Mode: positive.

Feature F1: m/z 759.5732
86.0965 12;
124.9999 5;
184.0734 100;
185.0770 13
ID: Not annotated. Elutes at 192 s.

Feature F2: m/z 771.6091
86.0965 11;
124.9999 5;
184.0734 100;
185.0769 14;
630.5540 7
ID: Not annotated. Elutes at 189 s.

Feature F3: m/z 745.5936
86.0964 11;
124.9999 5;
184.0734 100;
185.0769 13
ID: Unassigned. Elutes at 194 s.

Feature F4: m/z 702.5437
69.0701 11 C5H9+;
83.0856 10 C6H11+;
86.0964 11 C5H12N+;
95.0856 12 C7H11+;
184.0735 86 C5H15NO4P+;
266.2845 9 C18H36N+;
313.2739 37 C19H37O3+;
339.2894 100 C21H39O3+;
364.2609 34 C18H39NO4P+;
390.2767 11 C20H41NO4P+
ID: The ion is C39H77NO7P+. Elutes at 178 s.

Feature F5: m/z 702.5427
69.0700 11 C5H9+;
81.0700 10 C6H9+;
83.0856 11 C6H11+;
95.0856 12 C7H11+;
184.0736 16 C5H15NO4P+;
313.2739 33 C19H37O3+;
339.2896 100 C21H39O3+;
364.2612 29 C18H39NO4P+;
390.2770 13 C20H41NO4P+;
561.5248 16 C37H69O3+
ID: The ion is C39H77NO7P+. Elutes at 163 s.

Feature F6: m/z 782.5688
86.0965 20 C5H12N+;
124.9999 6;
146.9818 12 C2H5NaO4P+;
184.0734 100;
599.5010 5 C37H68NaO4+;
782.5668 4 C42H82NNaO8P+ precursor
ID: The ion is C42H82NNaO8P+. Elutes at 189 s.

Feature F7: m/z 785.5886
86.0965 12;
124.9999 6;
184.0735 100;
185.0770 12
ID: No confident match or formula. Elutes at 193 s.

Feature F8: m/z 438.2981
84.0808 10 C5H10N+;
155.0109 6 C3H8O5P+;
266.2845 100 C18H36N+;
284.2950 63 C18H38NO+;
364.2616 6 C18H39NO4P+;
420.2875 59 C21H43NO5P+;
438.2980 94 C21H45NO6P+ precursor
ID: LPE O-16:1, C21H44NO6P, [M+H]+ (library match). Elutes at 176 s.

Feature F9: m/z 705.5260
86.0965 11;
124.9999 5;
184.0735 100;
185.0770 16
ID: Not annotated. Elutes at 182 s.

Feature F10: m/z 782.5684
86.0965 24 C5H12N+;
125.0000 5;
146.9819 23 C2H5NaO4P+;
184.0734 100;
599.5018 14 C37H68NaO4+;
723.4937 9 C39H73NaO8P+;
782.5670 8 C42H82NNaO8P+ precursor
ID: The ion is C42H82NNaO8P+. Likely class: Glycerophospholipids. Elutes at 194 s.

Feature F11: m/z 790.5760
86.0965 16 C5H12N+;
125.0000 6 C2H6O4P+;
184.0735 100 C5H15NO4P+;
605.5482 16
ID: [M+H]+ of PC O-38:7, C46H80NO7P. Elutes at 175 s.

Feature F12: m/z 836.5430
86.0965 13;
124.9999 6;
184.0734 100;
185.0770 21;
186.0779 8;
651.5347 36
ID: Level 3: PS 40:6 | C46H78NO10P | [M+H]+. Elutes at 166 s.

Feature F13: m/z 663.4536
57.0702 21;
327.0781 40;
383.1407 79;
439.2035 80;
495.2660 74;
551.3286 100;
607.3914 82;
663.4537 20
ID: Unassigned. Elutes at 166 s.

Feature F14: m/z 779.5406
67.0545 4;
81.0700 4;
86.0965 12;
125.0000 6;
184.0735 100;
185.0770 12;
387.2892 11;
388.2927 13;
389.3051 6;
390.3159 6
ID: No annotation. Elutes at 162 s.

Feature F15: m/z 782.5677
57.0702 4 C4H9+;
86.0965 32 C5H12N+;
95.0857 5 C7H11+;
125.0001 5;
146.9819 36 C2H5NaO4P+;
184.0734 100;
599.5016 19 C37H68NaO4+;
723.4936 10 C39H73NaO8P+;
782.5671 10 C42H82NNaO8P+ precursor
ID: The ion is C42H82NNaO8P+. Elutes at 198 s.

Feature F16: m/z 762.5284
57.0702 10 C4H9+;
67.0544 7 C5H7+;
69.0700 8 C5H9+;
71.0856 7 C5H11+;
81.0699 10 C6H9+;
83.0856 8 C6H11+;
95.0856 11 C7H11+;
97.1012 5 C7H13+;
184.0735 20;
577.5192 100 C37H69O4+
ID: [M+H]+ of PS 34:1, C40H76NO10P (rule-based lipid annotation). Elutes at 169 s.

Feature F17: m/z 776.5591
67.0544 14 C5H7+;
79.0543 13 C6H7+;
81.0699 10 C6H9+;
91.0542 11 C7H7+;
93.0700 12 C7H9+;
184.0735 24 C5H15NO4P+;
294.3161 10 C20H40N+;
385.2737 100 C25H37O3+;
387.2891 18 C25H39O3+;
392.2923 35 C20H43NO4P+
ID: The ion is C45H79NO7P+. Elutes at 167 s.

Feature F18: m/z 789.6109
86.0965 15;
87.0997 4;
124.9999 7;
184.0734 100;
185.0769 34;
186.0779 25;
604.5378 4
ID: Unknown. Elutes at 187 s.

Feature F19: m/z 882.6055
86.0965 15 C5H12N+;
95.0856 5 C7H11+;
125.0000 6 C2H6O4P+;
184.0735 100 C5H15NO4P+;
605.5508 57 C39H73O4+
ID: Formula only (level 4): ion C45H89NO13P+; adduct uncertain. Elutes at 162 s.

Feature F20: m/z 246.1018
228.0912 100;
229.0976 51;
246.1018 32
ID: Unknown. Elutes at 196 s.

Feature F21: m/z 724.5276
67.0544 15 C5H7+;
79.0543 11 C6H7+;
81.0699 14 C6H9+;
91.0544 13 C7H7+;
93.0700 12 C7H9+;
95.0855 11 C7H11+;
184.0733 18 C5H15NO4P+;
266.2845 15 C18H36N+;
361.2738 100 C23H37O3+;
364.2610 47 C18H39NO4P+
ID: The ion is C41H75NO7P+. Elutes at 168 s.

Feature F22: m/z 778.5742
67.0544 9 C5H7+;
81.0700 9 C6H9+;
86.0965 13 C5H12N+;
93.0700 8 C7H9+;
95.0856 7 C7H11+;
184.0735 100 C5H15NO4P+;
387.2892 54 C25H39O3+;
389.3050 19 C25H41O3+;
392.2926 18 C20H43NO4P+;
637.5561 6 C43H73O3+
ID: The ion is C45H81NO7P+. Elutes at 167 s.

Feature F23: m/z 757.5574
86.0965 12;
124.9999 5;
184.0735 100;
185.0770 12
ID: No confident match or formula. Elutes at 180 s.

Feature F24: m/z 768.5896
57.0702 4 C4H9+;
86.0965 13 C5H12N+;
124.9999 6 C2H6O4P+;
184.0734 100 C5H15NO4P+;
341.3051 9 C21H41O3+;
627.5347 19 C41H71O4+
ID: ether phosphatidylcholine; PC O-36:4; C44H82NO7P; [M+H]+. Only the total of carbons and double bonds is known. Elutes at 171 s.

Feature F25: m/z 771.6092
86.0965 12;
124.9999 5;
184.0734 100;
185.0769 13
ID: Unknown. Elutes at 193 s.

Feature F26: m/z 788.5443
57.0703 6 C4H9+;
67.0544 10 C5H7+;
69.0700 11 C5H9+;
81.0699 11 C6H9+;
83.0856 9 C6H11+;
86.0966 6 C5H12N+;
95.0855 12 C7H11+;
109.1013 6 C8H13+;
184.0735 19 C5H15NO4P+;
603.5347 100 C39H71O4+
ID: Ion C42H79NO10P+, likely [M+H]+ of C42H78NO10P; structure open. Elutes at 167 s.

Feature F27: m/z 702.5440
57.0702 10 C4H9+;
69.0701 12 C5H9+;
81.0699 10 C6H9+;
83.0856 10 C6H11+;
95.0855 13 C7H11+;
184.0735 71 C5H15NO4P+;
313.2739 36 C19H37O3+;
339.2895 100 C21H39O3+;
364.2612 32 C18H39NO4P+;
390.2766 13 C20H41NO4P+
ID: The ion is C39H77NO7P+. Elutes at 182 s.

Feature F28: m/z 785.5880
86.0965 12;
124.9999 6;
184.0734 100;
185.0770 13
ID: Unknown. Elutes at 198 s.

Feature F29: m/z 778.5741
67.0544 17 C5H7+;
79.0543 11 C6H7+;
81.0699 16 C6H9+;
86.0964 17 C5H12N+;
93.0700 12 C7H9+;
95.0856 12 C7H11+;
184.0734 100 C5H15NO4P+;
387.2892 92 C25H39O3+;
389.3050 27 C25H41O3+;
392.2924 31 C20H43NO4P+
ID: The ion is C45H81NO7P+. Elutes at 172 s.

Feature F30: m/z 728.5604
69.0700 10 C5H9+;
81.0699 11 C6H9+;
86.0965 20 C5H12N+;
95.0857 12 C7H11+;
146.9818 19;
184.0735 100 C5H15NO4P+;
339.2895 81 C21H39O3+;
390.2768 28 C20H41NO4P+;
545.4547 11;
669.4453 11
ID: The ion is C41H79NO7P+. Elutes at 177 s.

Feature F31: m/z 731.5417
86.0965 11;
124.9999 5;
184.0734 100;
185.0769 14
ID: No annotation. Elutes at 173 s.

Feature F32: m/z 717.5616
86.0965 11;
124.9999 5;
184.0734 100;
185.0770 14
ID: Unknown. Elutes at 174 s.

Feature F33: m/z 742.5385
57.0702 10 C4H9+;
67.0544 11 C5H7+;
69.0700 7 C5H9+;
81.0699 13 C6H9+;
93.0699 8 C7H9+;
95.0856 15 C7H11+;
109.1014 6 C8H13+;
184.0734 33 C5H15NO4P+;
313.2737 8 C19H37O3+;
601.5190 100 C39H69O4+
ID: The ion is C41H77NO8P+. Likely class: Glycerophospholipids. Elutes at 162 s.

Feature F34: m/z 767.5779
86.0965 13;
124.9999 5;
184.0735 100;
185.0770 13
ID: No annotation. Elutes at 181 s.

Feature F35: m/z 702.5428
69.0701 11 C5H9+;
81.0700 11 C6H9+;
83.0856 10 C6H11+;
86.0965 10 C5H12N+;
95.0856 11 C7H11+;
184.0735 97 C5H15NO4P+;
313.2739 37 C19H37O3+;
339.2895 100 C21H39O3+;
364.2611 33 C18H39NO4P+;
390.2766 12 C20H41NO4P+
ID: The ion is C39H77NO7P+. Likely class: Glycerophospholipids. Elutes at 173 s.

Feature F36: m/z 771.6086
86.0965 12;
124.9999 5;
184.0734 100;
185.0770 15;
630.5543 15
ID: No confident match or formula. Elutes at 184 s.

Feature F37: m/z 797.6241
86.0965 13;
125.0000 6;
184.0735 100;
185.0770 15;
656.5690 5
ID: Unknown. Elutes at 187 s.

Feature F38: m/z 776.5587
67.0544 14 C5H7+;
79.0543 11 C6H7+;
81.0700 13 C6H9+;
91.0543 12 C7H7+;
93.0701 13 C7H9+;
184.0735 28 C5H15NO4P+;
294.3160 10 C20H40N+;
385.2738 100 C25H37O3+;
387.2894 26 C25H39O3+;
392.2924 35 C20H43NO4P+
ID: The ion is C45H79NO7P+. Elutes at 163 s.

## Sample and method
Acquired on: Q Exactive HF
Preparation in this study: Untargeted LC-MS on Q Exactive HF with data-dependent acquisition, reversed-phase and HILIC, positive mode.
This injection: method: HILIC, positive mode, DDA; run type: pooled QC
Title: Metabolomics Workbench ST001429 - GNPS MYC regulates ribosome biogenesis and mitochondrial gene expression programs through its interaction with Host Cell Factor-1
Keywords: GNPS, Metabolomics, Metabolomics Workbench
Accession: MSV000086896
